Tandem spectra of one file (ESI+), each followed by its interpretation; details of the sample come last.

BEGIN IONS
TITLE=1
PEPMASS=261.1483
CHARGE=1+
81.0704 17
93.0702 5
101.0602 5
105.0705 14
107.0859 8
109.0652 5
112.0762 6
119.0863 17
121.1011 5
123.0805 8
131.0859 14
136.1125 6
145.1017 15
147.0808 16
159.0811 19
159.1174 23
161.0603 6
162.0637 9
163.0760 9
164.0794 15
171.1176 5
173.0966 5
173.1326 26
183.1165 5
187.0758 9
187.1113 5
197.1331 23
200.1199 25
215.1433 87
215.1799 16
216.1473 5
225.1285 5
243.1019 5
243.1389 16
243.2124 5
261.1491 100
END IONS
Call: The ion is C16H21O3+. Eluted at 221 s.
Peak formulas, by exact mass: m/z 261.1491 C16H21O3+ (precursor) | m/z 243.1389 C16H19O2+ | m/z 225.1285 C16H17O+ | m/z 215.1433 C15H19O+ | m/z 200.1199 C14H16O+• | m/z 197.1331 C15H17+ | m/z 187.1113 C13H15O+ | m/z 187.0758 C12H11O2+ | m/z 183.1165 C14H15+ | m/z 173.1326 C13H17+ | m/z 173.0966 C12H13O+ | m/z 171.1176 C13H15+ | m/z 163.0760 C10H11O2+ | m/z 161.0603 C10H9O2+ | m/z 159.1174 C12H15+ | m/z 159.0811 C11H11O+ | m/z 147.0808 C10H11O+ | m/z 145.1017 C11H13+ | m/z 131.0859 C10H11+ | m/z 123.0805 C8H11O+ | m/z 121.1011 C9H13+ | m/z 119.0863 C9H11+ | m/z 109.0652 C7H9O+ | m/z 107.0859 C8H11+ | m/z 105.0705 C8H9+ | m/z 101.0602 C5H9O2+ | m/z 93.0702 C7H9+ | m/z 81.0704 C6H9+

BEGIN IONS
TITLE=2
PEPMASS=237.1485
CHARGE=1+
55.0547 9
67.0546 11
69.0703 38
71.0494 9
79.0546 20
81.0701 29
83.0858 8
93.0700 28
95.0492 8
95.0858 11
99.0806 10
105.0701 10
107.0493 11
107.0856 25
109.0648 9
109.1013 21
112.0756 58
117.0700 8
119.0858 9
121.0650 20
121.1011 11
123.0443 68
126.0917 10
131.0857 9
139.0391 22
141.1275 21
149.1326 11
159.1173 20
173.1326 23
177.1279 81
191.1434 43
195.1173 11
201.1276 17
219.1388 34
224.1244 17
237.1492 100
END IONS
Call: The ion is C14H21O3+. Eluted at 227 s.
Peak formulas, by exact mass: m/z 237.1492 C14H21O3+ (precursor) | m/z 219.1388 C14H19O2+ | m/z 201.1276 C14H17O+ | m/z 191.1434 C13H19O+ | m/z 177.1279 C12H17O+ | m/z 173.1326 C13H17+ | m/z 159.1173 C12H15+ | m/z 149.1326 C11H17+ | m/z 141.1275 C9H17O+ | m/z 139.0391 C7H7O3+ | m/z 131.0857 C10H11+ | m/z 123.0443 C7H7O2+ | m/z 121.1011 C9H13+ | m/z 121.0650 C8H9O+ | m/z 119.0858 C9H11+ | m/z 117.0700 C9H9+ | m/z 109.1013 C8H13+ | m/z 109.0648 C7H9O+ | m/z 107.0856 C8H11+ | m/z 107.0493 C7H7O+ | m/z 105.0701 C8H9+ | m/z 99.0806 C6H11O+ | m/z 95.0858 C7H11+ | m/z 95.0492 C6H7O+ | m/z 93.0700 C7H9+ | m/z 83.0858 C6H11+ | m/z 81.0701 C6H9+ | m/z 79.0546 C6H7+ | m/z 71.0494 C4H7O+ | m/z 69.0703 C5H9+ | m/z 67.0546 C5H7+ | m/z 55.0547 C4H7+

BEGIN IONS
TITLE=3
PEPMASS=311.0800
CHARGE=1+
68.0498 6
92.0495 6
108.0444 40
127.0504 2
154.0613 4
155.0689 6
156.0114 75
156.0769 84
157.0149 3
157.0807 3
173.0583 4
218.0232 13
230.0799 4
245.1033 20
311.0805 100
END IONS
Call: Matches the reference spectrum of Sulfadimethoxine. Formula C12H14N4O4S, ion [M+H]+, structure O=S(=O)(Nc1cc(OC)nc(OC)n1)c1ccc(N)cc1. The isomer Sulfadoxine (COc1ncnc(NS(=O)(=O)c2ccc(N)cc2)c1OC) fits about as well. Eluted at 219 s.
Peak formulas, by exact mass: m/z 311.0805 C12H15N4O4S+ (precursor) | m/z 245.1033 C12H13N4O2+ | m/z 218.0232 C6H8N3O4S+ | m/z 156.0769 C6H10N3O2+ | m/z 156.0114 C6H6NO2S+ | m/z 154.0613 C6H8N3O2+ | m/z 127.0504 C5H7N2O2+ | m/z 108.0444 C6H6NO+ | m/z 92.0495 C6H6N+

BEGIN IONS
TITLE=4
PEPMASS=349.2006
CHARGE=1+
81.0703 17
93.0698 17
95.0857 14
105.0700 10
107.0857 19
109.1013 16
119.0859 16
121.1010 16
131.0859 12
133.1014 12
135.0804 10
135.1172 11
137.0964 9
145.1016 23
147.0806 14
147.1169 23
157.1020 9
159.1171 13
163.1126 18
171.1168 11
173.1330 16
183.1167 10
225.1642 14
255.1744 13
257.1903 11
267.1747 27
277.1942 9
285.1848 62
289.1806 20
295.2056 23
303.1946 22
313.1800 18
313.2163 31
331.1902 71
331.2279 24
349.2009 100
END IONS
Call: Likely formula C20H28O5 ([M+H]+, ion C20H29O5+). Eluted at 220 s.
Peak formulas, by exact mass: m/z 349.2009 C20H29O5+ (precursor) | m/z 331.1902 C20H27O4+ | m/z 313.1800 C20H25O3+ | m/z 303.1946 C19H27O3+ | m/z 289.1806 C18H25O3+ | m/z 285.1848 C19H25O2+ | m/z 267.1747 C19H23O+ | m/z 257.1903 C18H25O+ | m/z 255.1744 C18H23O+ | m/z 225.1642 C17H21+ | m/z 183.1167 C14H15+ | m/z 173.1330 C13H17+ | m/z 171.1168 C13H15+ | m/z 163.1126 C11H15O+ | m/z 159.1171 C12H15+ | m/z 157.1020 C12H13+ | m/z 147.1169 C11H15+ | m/z 147.0806 C10H11O+ | m/z 145.1016 C11H13+ | m/z 137.0964 C9H13O+ | m/z 135.1172 C10H15+ | m/z 135.0804 C9H11O+ | m/z 133.1014 C10H13+ | m/z 131.0859 C10H11+ | m/z 121.1010 C9H13+ | m/z 119.0859 C9H11+ | m/z 109.1013 C8H13+ | m/z 107.0857 C8H11+ | m/z 105.0700 C8H9+ | m/z 95.0857 C7H11+ | m/z 93.0698 C7H9+ | m/z 81.0703 C6H9+

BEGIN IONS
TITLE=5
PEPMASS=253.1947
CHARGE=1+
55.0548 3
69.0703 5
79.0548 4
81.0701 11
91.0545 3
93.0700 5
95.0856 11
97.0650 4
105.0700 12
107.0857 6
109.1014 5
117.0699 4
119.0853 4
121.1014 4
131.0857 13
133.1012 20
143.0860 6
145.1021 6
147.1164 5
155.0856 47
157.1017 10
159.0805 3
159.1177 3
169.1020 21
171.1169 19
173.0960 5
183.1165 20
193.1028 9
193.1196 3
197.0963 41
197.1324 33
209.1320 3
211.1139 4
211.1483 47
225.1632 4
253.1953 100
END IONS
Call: The ion is C19H25+. Possibly formed in the source. Eluted at 227 s.
Peak formulas, by exact mass: m/z 253.1953 C19H25+ (precursor) | m/z 225.1632 C17H21+ | m/z 211.1483 C16H19+ | m/z 209.1320 C16H17+ | m/z 197.1324 C15H17+ | m/z 183.1165 C14H15+ | m/z 171.1169 C13H15+ | m/z 169.1020 C13H13+ | m/z 159.1177 C12H15+ | m/z 157.1017 C12H13+ | m/z 155.0856 C12H11+ | m/z 147.1164 C11H15+ | m/z 145.1021 C11H13+ | m/z 143.0860 C11H11+ | m/z 133.1012 C10H13+ | m/z 131.0857 C10H11+ | m/z 121.1014 C9H13+ | m/z 119.0853 C9H11+ | m/z 117.0699 C9H9+ | m/z 109.1014 C8H13+ | m/z 107.0857 C8H11+ | m/z 105.0700 C8H9+ | m/z 95.0856 C7H11+ | m/z 93.0700 C7H9+ | m/z 91.0545 C7H7+ | m/z 81.0701 C6H9+ | m/z 79.0548 C6H7+ | m/z 69.0703 C5H9+ | m/z 55.0548 C4H7+

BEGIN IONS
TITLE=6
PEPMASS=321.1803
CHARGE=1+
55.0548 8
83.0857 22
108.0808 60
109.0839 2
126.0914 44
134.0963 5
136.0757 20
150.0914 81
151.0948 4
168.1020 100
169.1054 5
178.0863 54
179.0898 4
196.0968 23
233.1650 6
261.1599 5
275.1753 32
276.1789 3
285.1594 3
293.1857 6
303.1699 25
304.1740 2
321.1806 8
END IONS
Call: Likely formula C17H24N2O4 ([M+H]+, ion C17H25N2O4+). Eluted at 219 s.
Peak formulas, by exact mass: m/z 321.1806 C17H25N2O4+ (precursor) | m/z 303.1699 C17H23N2O3+ | m/z 293.1857 C16H25N2O3+ | m/z 275.1753 C16H23N2O2+ | m/z 261.1599 C15H21N2O2+ | m/z 233.1650 C14H21N2O+ | m/z 196.0968 C10H14NO3+ | m/z 178.0863 C10H12NO2+ | m/z 168.1020 C9H14NO2+ | m/z 150.0914 C9H12NO+ | m/z 136.0757 C8H10NO+ | m/z 134.0963 C9H12N+ | m/z 126.0914 C7H12NO+ | m/z 108.0808 C7H10N+ | m/z 83.0857 C6H11+ | m/z 55.0548 C4H7+

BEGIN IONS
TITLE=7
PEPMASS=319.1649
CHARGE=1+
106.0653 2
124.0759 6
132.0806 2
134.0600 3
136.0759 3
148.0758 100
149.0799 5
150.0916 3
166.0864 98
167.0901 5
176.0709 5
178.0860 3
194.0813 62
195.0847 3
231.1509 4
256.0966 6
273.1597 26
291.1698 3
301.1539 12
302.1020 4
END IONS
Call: Likely formula C17H22N2O4 ([M+H]+, ion C17H23N2O4+). Eluted at 217 s.
Peak formulas, by exact mass: m/z 301.1539 C17H21N2O3+ | m/z 273.1597 C16H21N2O2+ | m/z 256.0966 C15H14NO3+ | m/z 194.0813 C10H12NO3+ | m/z 176.0709 C10H10NO2+ | m/z 166.0864 C9H12NO2+ | m/z 148.0758 C9H10NO+ | m/z 124.0759 C7H10NO+

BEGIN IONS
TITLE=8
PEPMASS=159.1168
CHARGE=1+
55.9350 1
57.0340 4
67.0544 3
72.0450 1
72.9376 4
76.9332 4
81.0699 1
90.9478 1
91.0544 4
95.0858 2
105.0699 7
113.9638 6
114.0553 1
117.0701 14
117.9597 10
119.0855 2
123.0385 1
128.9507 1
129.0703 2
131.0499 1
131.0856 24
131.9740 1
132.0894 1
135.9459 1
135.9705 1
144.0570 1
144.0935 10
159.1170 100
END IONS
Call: The ion is C12H15+. Eluted at 227 s.
Peak formulas, by exact mass: m/z 159.1170 C12H15+ (precursor) | m/z 144.0935 C11H12+• | m/z 131.0856 C10H11+ | m/z 129.0703 C10H9+ | m/z 119.0855 C9H11+ | m/z 117.0701 C9H9+ | m/z 105.0699 C8H9+ | m/z 95.0858 C7H11+ | m/z 91.0544 C7H7+ | m/z 81.0699 C6H9+ | m/z 67.0544 C5H7+

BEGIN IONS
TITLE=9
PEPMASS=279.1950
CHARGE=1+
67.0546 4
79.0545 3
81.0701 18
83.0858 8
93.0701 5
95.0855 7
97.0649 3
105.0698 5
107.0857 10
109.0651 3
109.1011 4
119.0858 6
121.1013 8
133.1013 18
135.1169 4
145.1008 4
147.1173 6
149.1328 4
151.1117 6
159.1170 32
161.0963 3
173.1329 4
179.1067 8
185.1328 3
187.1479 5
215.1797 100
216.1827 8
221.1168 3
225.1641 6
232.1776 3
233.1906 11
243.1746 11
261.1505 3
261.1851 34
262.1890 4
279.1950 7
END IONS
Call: Level 3: related to the [M+H-H2O]+ ion of 12,15-dihydroxy-7-methyl-8-oxabicyclo[11.3.0]hexadeca-2,10-dien-9-one, CC1CCCC=CC2CC(O)CC2C(O)C=CC(=O)O1, with +CH4 (+16.0313 Da). That gives C17H27O3+. Treat the relationship as a lead only. Eluted at 227 s.
Peak formulas, by exact mass: m/z 279.1950 C17H27O3+ (precursor) | m/z 261.1851 C17H25O2+ | m/z 243.1746 C17H23O+ | m/z 233.1906 C16H25O+ | m/z 225.1641 C17H21+ | m/z 215.1797 C16H23+ | m/z 187.1479 C14H19+ | m/z 185.1328 C14H17+ | m/z 179.1067 C11H15O2+ | m/z 173.1329 C13H17+ | m/z 159.1170 C12H15+ | m/z 151.1117 C10H15O+ | m/z 149.1328 C11H17+ | m/z 147.1173 C11H15+ | m/z 145.1008 C11H13+ | m/z 135.1169 C10H15+ | m/z 133.1013 C10H13+ | m/z 121.1013 C9H13+ | m/z 119.0858 C9H11+ | m/z 109.1011 C8H13+ | m/z 107.0857 C8H11+ | m/z 105.0698 C8H9+ | m/z 95.0855 C7H11+ | m/z 93.0701 C7H9+ | m/z 83.0858 C6H11+ | m/z 81.0701 C6H9+ | m/z 79.0545 C6H7+ | m/z 67.0546 C5H7+

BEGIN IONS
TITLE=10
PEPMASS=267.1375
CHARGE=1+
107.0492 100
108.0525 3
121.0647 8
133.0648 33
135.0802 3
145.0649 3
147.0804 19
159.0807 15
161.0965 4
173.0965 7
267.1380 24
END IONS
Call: The ion is C18H19O2+. Eluted at 222 s.
Peak formulas, by exact mass: m/z 267.1380 C18H19O2+ (precursor) | m/z 173.0965 C12H13O+ | m/z 161.0965 C11H13O+ | m/z 159.0807 C11H11O+ | m/z 147.0804 C10H11O+ | m/z 133.0648 C9H9O+ | m/z 121.0647 C8H9O+ | m/z 107.0492 C7H7O+

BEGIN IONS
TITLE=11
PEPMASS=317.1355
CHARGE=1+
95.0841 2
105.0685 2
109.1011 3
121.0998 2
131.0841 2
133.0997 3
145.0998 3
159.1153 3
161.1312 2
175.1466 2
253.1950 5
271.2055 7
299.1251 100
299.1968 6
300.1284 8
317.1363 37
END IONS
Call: Likely formula C16H22O5 ([M+Na]+, ion C16H22NaO5+). Eluted at 221 s.
Peak formulas, by exact mass: m/z 317.1363 C16H22NaO5+ (precursor) | m/z 299.1251 C16H20NaO4+

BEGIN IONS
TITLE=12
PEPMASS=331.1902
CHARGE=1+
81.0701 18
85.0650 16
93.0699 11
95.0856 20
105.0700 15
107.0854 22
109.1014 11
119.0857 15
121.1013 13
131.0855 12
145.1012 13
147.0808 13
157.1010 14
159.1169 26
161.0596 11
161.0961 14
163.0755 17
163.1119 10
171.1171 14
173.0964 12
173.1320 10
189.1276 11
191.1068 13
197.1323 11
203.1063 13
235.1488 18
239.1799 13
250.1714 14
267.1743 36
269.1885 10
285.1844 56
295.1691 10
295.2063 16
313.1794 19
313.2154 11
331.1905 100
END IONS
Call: The ion is C20H27O4+. Eluted at 224 s.
Peak formulas, by exact mass: m/z 331.1905 C20H27O4+ (precursor) | m/z 313.1794 C20H25O3+ | m/z 295.1691 C20H23O2+ | m/z 285.1844 C19H25O2+ | m/z 267.1743 C19H23O+ | m/z 250.1714 C19H22+• | m/z 239.1799 C18H23+ | m/z 235.1488 C18H19+ | m/z 203.1063 C13H15O2+ | m/z 197.1323 C15H17+ | m/z 191.1068 C12H15O2+ | m/z 189.1276 C13H17O+ | m/z 173.1320 C13H17+ | m/z 173.0964 C12H13O+ | m/z 171.1171 C13H15+ | m/z 163.1119 C11H15O+ | m/z 163.0755 C10H11O2+ | m/z 161.0961 C11H13O+ | m/z 161.0596 C10H9O2+ | m/z 159.1169 C12H15+ | m/z 157.1010 C12H13+ | m/z 147.0808 C10H11O+ | m/z 145.1012 C11H13+ | m/z 131.0855 C10H11+ | m/z 121.1013 C9H13+ | m/z 119.0857 C9H11+ | m/z 109.1014 C8H13+ | m/z 107.0854 C8H11+ | m/z 105.0700 C8H9+ | m/z 95.0856 C7H11+ | m/z 93.0699 C7H9+ | m/z 85.0650 C5H9O+ | m/z 81.0701 C6H9+

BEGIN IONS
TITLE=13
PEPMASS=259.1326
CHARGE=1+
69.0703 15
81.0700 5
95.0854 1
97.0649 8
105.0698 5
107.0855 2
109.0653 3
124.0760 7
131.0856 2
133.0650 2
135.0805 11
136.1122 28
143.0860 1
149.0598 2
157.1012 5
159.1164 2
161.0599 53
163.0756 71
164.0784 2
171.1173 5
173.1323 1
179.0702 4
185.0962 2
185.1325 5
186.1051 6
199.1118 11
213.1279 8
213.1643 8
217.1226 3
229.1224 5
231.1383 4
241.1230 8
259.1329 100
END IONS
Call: The ion is C16H19O3+. Eluted at 221 s.
Peak formulas, by exact mass: m/z 259.1329 C16H19O3+ (precursor) | m/z 241.1230 C16H17O2+ | m/z 231.1383 C15H19O2+ | m/z 229.1224 C15H17O2+ | m/z 217.1226 C14H17O2+ | m/z 213.1279 C15H17O+ | m/z 199.1118 C14H15O+ | m/z 185.1325 C14H17+ | m/z 179.0702 C10H11O3+ | m/z 171.1173 C13H15+ | m/z 163.0756 C10H11O2+ | m/z 161.0599 C10H9O2+ | m/z 157.1012 C12H13+ | m/z 135.0805 C9H11O+ | m/z 105.0698 C8H9+ | m/z 97.0649 C6H9O+ | m/z 81.0700 C6H9+ | m/z 69.0703 C5H9+

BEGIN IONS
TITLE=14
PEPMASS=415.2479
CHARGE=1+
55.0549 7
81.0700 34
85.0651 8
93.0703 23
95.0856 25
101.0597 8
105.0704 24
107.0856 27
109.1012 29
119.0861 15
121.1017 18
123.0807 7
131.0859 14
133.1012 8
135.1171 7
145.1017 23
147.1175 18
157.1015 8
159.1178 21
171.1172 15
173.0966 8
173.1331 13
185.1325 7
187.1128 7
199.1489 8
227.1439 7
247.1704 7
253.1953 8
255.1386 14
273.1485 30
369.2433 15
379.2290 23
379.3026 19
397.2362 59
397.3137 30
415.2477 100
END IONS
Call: The ion is C25H35O5+. Eluted at 220 s.
Peak formulas, by exact mass: m/z 415.2477 C25H35O5+ (precursor) | m/z 397.2362 C25H33O4+ | m/z 379.2290 C25H31O3+ | m/z 369.2433 C24H33O3+ | m/z 273.1485 C17H21O3+ | m/z 255.1386 C17H19O2+ | m/z 253.1953 C19H25+ | m/z 247.1704 C16H23O2+ | m/z 227.1439 C16H19O+ | m/z 199.1489 C15H19+ | m/z 187.1128 C13H15O+ | m/z 185.1325 C14H17+ | m/z 173.1331 C13H17+ | m/z 173.0966 C12H13O+ | m/z 171.1172 C13H15+ | m/z 159.1178 C12H15+ | m/z 157.1015 C12H13+ | m/z 147.1175 C11H15+ | m/z 145.1017 C11H13+ | m/z 135.1171 C10H15+ | m/z 133.1012 C10H13+ | m/z 131.0859 C10H11+ | m/z 123.0807 C8H11O+ | m/z 121.1017 C9H13+ | m/z 119.0861 C9H11+ | m/z 109.1012 C8H13+ | m/z 107.0856 C8H11+ | m/z 105.0704 C8H9+ | m/z 101.0597 C5H9O2+ | m/z 95.0856 C7H11+ | m/z 93.0703 C7H9+ | m/z 85.0651 C5H9O+ | m/z 81.0700 C6H9+ | m/z 55.0549 C4H7+

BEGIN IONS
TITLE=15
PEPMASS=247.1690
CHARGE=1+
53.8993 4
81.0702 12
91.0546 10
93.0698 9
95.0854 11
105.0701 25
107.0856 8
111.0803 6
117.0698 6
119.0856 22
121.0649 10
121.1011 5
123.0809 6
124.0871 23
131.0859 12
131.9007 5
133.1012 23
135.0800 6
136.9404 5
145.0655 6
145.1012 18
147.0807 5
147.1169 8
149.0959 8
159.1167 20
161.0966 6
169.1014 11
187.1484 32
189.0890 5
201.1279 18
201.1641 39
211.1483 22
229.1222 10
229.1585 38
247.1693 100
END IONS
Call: The ion is C16H23O2+. Eluted at 223 s.
Peak formulas, by exact mass: m/z 247.1693 C16H23O2+ (precursor) | m/z 229.1585 C16H21O+ | m/z 211.1483 C16H19+ | m/z 201.1641 C15H21+ | m/z 201.1279 C14H17O+ | m/z 187.1484 C14H19+ | m/z 169.1014 C13H13+ | m/z 161.0966 C11H13O+ | m/z 159.1167 C12H15+ | m/z 149.0959 C10H13O+ | m/z 147.1169 C11H15+ | m/z 147.0807 C10H11O+ | m/z 145.1012 C11H13+ | m/z 145.0655 C10H9O+ | m/z 135.0800 C9H11O+ | m/z 133.1012 C10H13+ | m/z 131.0859 C10H11+ | m/z 123.0809 C8H11O+ | m/z 121.1011 C9H13+ | m/z 121.0649 C8H9O+ | m/z 119.0856 C9H11+ | m/z 117.0698 C9H9+ | m/z 111.0803 C7H11O+ | m/z 107.0856 C8H11+ | m/z 105.0701 C8H9+ | m/z 95.0854 C7H11+ | m/z 93.0698 C7H9+ | m/z 91.0546 C7H7+ | m/z 81.0702 C6H9+

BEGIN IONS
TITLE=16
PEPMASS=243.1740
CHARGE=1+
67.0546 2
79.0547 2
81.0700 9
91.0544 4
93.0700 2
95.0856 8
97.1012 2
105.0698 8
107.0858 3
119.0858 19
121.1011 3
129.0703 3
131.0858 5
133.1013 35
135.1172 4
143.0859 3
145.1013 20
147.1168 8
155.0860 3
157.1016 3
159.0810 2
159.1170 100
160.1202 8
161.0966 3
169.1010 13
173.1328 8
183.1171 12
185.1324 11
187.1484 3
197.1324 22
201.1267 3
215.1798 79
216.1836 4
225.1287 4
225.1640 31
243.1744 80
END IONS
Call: The ion is C17H23O+. Eluted at 227 s.
Peak formulas, by exact mass: m/z 243.1744 C17H23O+ (precursor) | m/z 225.1640 C17H21+ | m/z 215.1798 C16H23+ | m/z 197.1324 C15H17+ | m/z 185.1324 C14H17+ | m/z 183.1171 C14H15+ | m/z 173.1328 C13H17+ | m/z 169.1010 C13H13+ | m/z 159.1170 C12H15+ | m/z 147.1168 C11H15+ | m/z 145.1013 C11H13+ | m/z 133.1013 C10H13+ | m/z 131.0858 C10H11+ | m/z 119.0858 C9H11+ | m/z 105.0698 C8H9+ | m/z 95.0856 C7H11+ | m/z 81.0700 C6H9+

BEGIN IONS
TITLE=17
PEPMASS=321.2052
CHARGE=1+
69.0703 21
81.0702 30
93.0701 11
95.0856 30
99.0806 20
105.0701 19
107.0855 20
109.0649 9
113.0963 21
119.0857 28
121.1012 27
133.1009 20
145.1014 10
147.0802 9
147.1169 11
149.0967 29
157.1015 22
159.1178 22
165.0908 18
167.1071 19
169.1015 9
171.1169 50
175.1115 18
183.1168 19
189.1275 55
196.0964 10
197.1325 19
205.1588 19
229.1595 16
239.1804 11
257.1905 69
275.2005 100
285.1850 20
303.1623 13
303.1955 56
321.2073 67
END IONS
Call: Likely formula C19H28O4 ([M+H]+, ion C19H29O4+). Eluted at 226 s.
Peak formulas, by exact mass: m/z 321.2073 C19H29O4+ (precursor) | m/z 303.1955 C19H27O3+ | m/z 285.1850 C19H25O2+ | m/z 275.2005 C18H27O2+ | m/z 257.1905 C18H25O+ | m/z 239.1804 C18H23+ | m/z 229.1595 C16H21O+ | m/z 205.1588 C14H21O+ | m/z 189.1275 C13H17O+ | m/z 175.1115 C12H15O+ | m/z 171.1169 C13H15+ | m/z 169.1015 C13H13+ | m/z 167.1071 C10H15O2+ | m/z 165.0908 C10H13O2+ | m/z 159.1178 C12H15+ | m/z 157.1015 C12H13+ | m/z 149.0967 C10H13O+ | m/z 147.1169 C11H15+ | m/z 147.0802 C10H11O+ | m/z 145.1014 C11H13+ | m/z 133.1009 C10H13+ | m/z 121.1012 C9H13+ | m/z 119.0857 C9H11+ | m/z 113.0963 C7H13O+ | m/z 109.0649 C7H9O+ | m/z 107.0855 C8H11+ | m/z 105.0701 C8H9+ | m/z 99.0806 C6H11O+ | m/z 95.0856 C7H11+ | m/z 93.0701 C7H9+ | m/z 81.0702 C6H9+ | m/z 69.0703 C5H9+

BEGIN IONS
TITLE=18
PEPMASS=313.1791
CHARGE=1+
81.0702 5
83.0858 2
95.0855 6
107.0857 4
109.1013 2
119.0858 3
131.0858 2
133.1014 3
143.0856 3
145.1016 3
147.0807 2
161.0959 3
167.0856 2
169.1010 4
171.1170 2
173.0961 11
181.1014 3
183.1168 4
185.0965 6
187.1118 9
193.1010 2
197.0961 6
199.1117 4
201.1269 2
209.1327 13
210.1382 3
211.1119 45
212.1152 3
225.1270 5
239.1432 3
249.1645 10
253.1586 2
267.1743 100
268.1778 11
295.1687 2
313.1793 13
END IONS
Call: The ion is C20H25O3+. Eluted at 229 s.
Peak formulas, by exact mass: m/z 313.1793 C20H25O3+ (precursor) | m/z 267.1743 C19H23O+ | m/z 249.1645 C19H21+ | m/z 225.1270 C16H17O+ | m/z 211.1119 C15H15O+ | m/z 209.1327 C16H17+ | m/z 199.1117 C14H15O+ | m/z 197.0961 C14H13O+ | m/z 187.1118 C13H15O+ | m/z 185.0965 C13H13O+ | m/z 173.0961 C12H13O+ | m/z 169.1010 C13H13+ | m/z 95.0855 C7H11+ | m/z 81.0702 C6H9+

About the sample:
Sample origin: Rattus norvegicus
Instrument: Q Exactive
Preparation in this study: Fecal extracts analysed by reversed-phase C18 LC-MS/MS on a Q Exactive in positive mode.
Sample metadata: treatment: prebiotic diet; setting: chronic disruption of rhythms; material: feces
Title: ONR Primary - Rat - fecal
Accession: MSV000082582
